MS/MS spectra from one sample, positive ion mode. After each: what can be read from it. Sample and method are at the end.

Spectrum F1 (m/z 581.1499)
527.1182:11[C26H23O12+ (3 H2O lost)] 497.1071:8[C25H21O11+ (CH8O4 lost)] 449.1084:43[C21H21O11+] 443.0974:19[C22H19O10+] 431.0978:56[C21H19O10+] 425.0870:25 419.3106:18 419.0963:15[C20H19O10+] 413.0862:51[C21H17O9+] 407.0766:13 395.0760:50 383.0757:52[C20H15O8+] 377.0667:9 365.0660:20 353.0651:63[C19H13O7+] 343.0816:8[C18H15O7+] 341.0651:20[C18H13O7+] 329.0650:100[C17H13O7+] 311.0531:7 299.0542:76[C16H11O6+] 287.0545:12[C15H11O6+] 73.0290:13[C3H5O2+]
Annotation: The ion is C26H29O15+. Confidence 1.00. RT 3.9 min.

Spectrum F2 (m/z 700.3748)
309.1177:6[C12H21O9+] 213.1846:53[C13H25O2+] 195.1741:21[C13H23O+] 177.1636:100[C13H21+] 147.0651:16[C6H11O4+] 145.0494:7[C6H9O4+] 129.0546:29[C6H9O3+] 127.0391:6[C6H7O3+] 121.1013:8[C9H13+] 111.0444:4[C6H7O2+] 99.0808:8[C6H11O+] 85.0289:37[C4H5O2+] 71.0498:12[C4H7O+]
Annotation: C31H58NO16+; most likely C31H54O16 as [M+NH4]+. No structure assigned. Confidence 0.96. RT 3.9 min.

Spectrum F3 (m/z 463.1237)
445.1120:7[C22H21O10+ (H2O lost)] 427.1017:28[C22H19O9+ (2 H2O lost)] 409.0910:25[C22H17O8+ (3 H2O lost)] 397.0910:18[C21H17O8+ (CH6O3 lost)] 391.0804:15[C22H15O7+ (H8O4 lost)] 381.0957:5[C21H17O7+ (CH6O4 lost)] 379.0809:7[C21H15O7+ (CH8O4 lost)] 367.0807:52[C20H15O7+ (C2H8O4 lost)] 353.1014:12[C20H17O6+] 343.0806:44[C18H15O7+] 339.0855:7[C19H15O6+] 313.0700:100[C17H13O6+]
Annotation: The ion is C22H23O11+. Confidence 1.00. RT 3.9 min.

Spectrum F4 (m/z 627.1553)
627.1541:24[C27H31O17+ precursor] 609.1453:5[C27H29O16+ (H2O lost)] 489.0995:4 465.1020:100[C21H21O12+] 447.0914:36[C21H19O11+] 429.0809:27[C21H17O10+] 387.0703:7[C19H15O9+] 369.0599:34[C19H13O8+] 351.0493:22 327.0492:48[C17H11O7+] 303.0494:77[C15H11O7+] 285.0389:54[C15H9O6+] 273.0386:16[C14H9O6+] 103.0391:5[C4H7O3+]
Annotation: C27H31O17+; most likely C27H30O17 as [M+H]+. No structure assigned. Class: Benzopyrans. Confidence 0.94. RT 3.9 min.

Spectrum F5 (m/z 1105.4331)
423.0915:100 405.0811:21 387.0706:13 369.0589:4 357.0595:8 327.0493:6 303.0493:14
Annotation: Not annotated. RT 3.9 min.

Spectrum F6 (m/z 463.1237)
445.1122:8[C22H21O10+ (H2O lost)] 427.1019:29[C22H19O9+ (2 H2O lost)] 409.0912:26[C22H17O8+ (3 H2O lost)] 397.0914:21[C21H17O8+ (CH6O3 lost)] 391.0804:14[C22H15O7+ (H8O4 lost)] 381.0963:5[C21H17O7+ (CH6O4 lost)] 379.0806:7[C21H15O7+ (CH8O4 lost)] 367.0807:51[C20H15O7+ (C2H8O4 lost)] 353.1016:11[C20H17O6+] 343.0807:46[C18H15O7+] 339.0859:7[C19H15O6+] 313.0701:100[C17H13O6+]
Annotation: The ion is C22H23O11+. Class: Flavonoids. Confidence 1.00. RT 3.9 min.

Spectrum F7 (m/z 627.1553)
627.1549:25[C27H31O17+ precursor] 489.1039:5[C23H21O12+] 465.1022:100[C21H21O12+] 447.0917:38[C21H19O11+] 431.2744:4 429.0809:31[C21H17O10+] 387.0705:11[C19H15O9+] 369.0597:41[C19H13O8+] 351.0494:24 327.0494:52[C17H11O7+] 303.0495:81[C15H11O7+] 285.0390:58[C15H9O6+] 273.0391:16[C14H9O6+] 103.0393:7[C4H7O3+] 85.0288:5[C4H5O2+]
Annotation: The ion is C27H31O17+. Class: Benzopyrans. Confidence 1.00. RT 3.9 min.

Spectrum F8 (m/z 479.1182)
461.1074:12[C22H21O11+ (H2O lost)] 443.0966:36[C22H19O10+ (2 H2O lost)] 425.0860:29[C22H17O9+ (3 H2O lost)] 413.0862:25[C21H17O9+ (CH6O3 lost)] 407.0757:15[C22H15O8+ (H8O4 lost)] 397.0911:6[C21H17O8+ (CH6O4 lost)] 395.0756:8[C21H15O8+ (CH8O4 lost)] 383.0755:54[C20H15O8+ (C2H8O4 lost)] 369.0964:13[C20H17O7+] 359.0755:44[C18H15O8+] 355.0806:5[C19H15O7+] 329.0650:100[C17H13O7+]
Annotation: The ion is C22H23O12+. Class: Flavonoids. Confidence 1.00. RT 3.9 min.

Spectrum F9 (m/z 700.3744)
309.1164:6 213.1847:57[C13H25O2+] 195.1742:21[C13H23O+] 177.1636:100[C13H21+] 147.0651:17[C6H11O4+] 145.0499:7[C6H9O4+] 129.0546:28[C6H9O3+] 127.0389:6[C6H7O3+] 121.1010:5[C9H13+] 111.0442:6[C6H7O2+] 99.0806:6[C6H11O+] 85.0289:38[C4H5O2+] 71.0497:11[C4H7O+]
Annotation: C31H58NO16+; most likely C31H54O16 as [M+NH4]+. No structure assigned. Confidence 0.96. RT 3.9 min.

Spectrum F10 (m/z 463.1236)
445.1124:8[C22H21O10+ (H2O lost)] 427.1018:30[C22H19O9+ (2 H2O lost)] 409.0912:27[C22H17O8+ (3 H2O lost)] 397.0912:21[C21H17O8+ (CH6O3 lost)] 391.0802:14[C22H15O7+ (H8O4 lost)] 381.0965:6[C21H17O7+ (CH6O4 lost)] 379.0810:7[C21H15O7+ (CH8O4 lost)] 367.0807:51[C20H15O7+ (C2H8O4 lost)] 353.1015:13[C20H17O6+] 343.0807:45[C18H15O7+] 339.0860:6[C19H15O6+] 313.0701:100[C17H13O6+]
Annotation: The ion is C22H23O11+. Class: Flavonoids. Confidence 1.00. RT 3.9 min.

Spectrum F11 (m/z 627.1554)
627.1547:23[C27H31O17+ precursor] 609.1444:5[C27H29O16+ (H2O lost)] 489.1021:4[C23H21O12+] 465.1022:100[C21H21O12+] 447.0917:35[C21H19O11+] 429.0813:30[C21H17O10+] 405.0803:4[C19H17O10+] 387.0707:10[C19H15O9+] 369.0600:33[C19H13O8+] 351.0493:25 327.0494:53[C17H11O7+] 303.0495:82[C15H11O7+] 285.0390:61[C15H9O6+] 273.0388:17[C14H9O6+] 103.0393:6[C4H7O3+] 85.0288:4[C4H5O2+]
Annotation: The ion is C27H31O17+. Confidence 1.00. RT 3.9 min.

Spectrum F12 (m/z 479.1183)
461.1074:13[C22H21O11+ (H2O lost)] 443.0966:33[C22H19O10+ (2 H2O lost)] 425.0859:28[C22H17O9+ (3 H2O lost)] 413.0861:21[C21H17O9+ (CH6O3 lost)] 407.0752:14[C22H15O8+ (H8O4 lost)] 397.0916:5[C21H17O8+ (CH6O4 lost)] 395.0760:9[C21H15O8+ (CH8O4 lost)] 383.0756:51[C20H15O8+ (C2H8O4 lost)] 369.0968:12[C20H17O7+] 359.0757:38[C18H15O8+] 355.0805:5[C19H15O7+] 329.0650:100[C17H13O7+]
Annotation: The ion is C22H23O12+. Class: Flavonoids. Confidence 1.00. RT 4.0 min.

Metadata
Source: Iris germanica
Instrument: Orbitrap Fusion
Study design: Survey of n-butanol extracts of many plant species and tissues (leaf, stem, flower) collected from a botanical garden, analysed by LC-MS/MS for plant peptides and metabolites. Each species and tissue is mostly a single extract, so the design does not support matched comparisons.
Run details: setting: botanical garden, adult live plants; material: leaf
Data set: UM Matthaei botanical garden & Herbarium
